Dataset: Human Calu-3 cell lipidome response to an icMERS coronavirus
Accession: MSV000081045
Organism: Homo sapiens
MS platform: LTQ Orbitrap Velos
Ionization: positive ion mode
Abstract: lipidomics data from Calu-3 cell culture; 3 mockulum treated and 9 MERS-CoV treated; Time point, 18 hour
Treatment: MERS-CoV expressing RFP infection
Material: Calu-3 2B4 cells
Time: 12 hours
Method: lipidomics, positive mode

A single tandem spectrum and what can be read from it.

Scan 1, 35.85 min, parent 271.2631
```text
103.0752 (100) [C5H11O2+]
117.0908 (39) [C6H13O2+]
97.1009 (30) [C7H13+]
95.0852 (30) [C7H11+]
128.9534 (25)
121.1011 (25) [C9H13+]
135.1167 (24) [C10H15+]
173.1534 (23) [C10H21O2+ loss of C7H14]
187.1695 (22) [C11H23O2+ loss of C6H12]
131.1068 (21) [C7H15O2+]
201.1848 (21) [C12H25O2+ loss of C5H10]
139.1117 (21) [C9H15O+]
153.1274 (20)
163.1481 (20)
```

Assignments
1 (271.2631): C17H35O2+; most likely C17H34O2 as [M+H]+. No structure assigned. Likely class: Fatty Acyls.
Structure candidates for C17H34O2 [M+H]+, most likely first: 25% Methyl hexadecanoate, CCCCCCCCCCCCCCCC(=O)OC; 3% FA 17:0, CCCCCCCCCCCCCCCCC(=O)O; 72% not listed
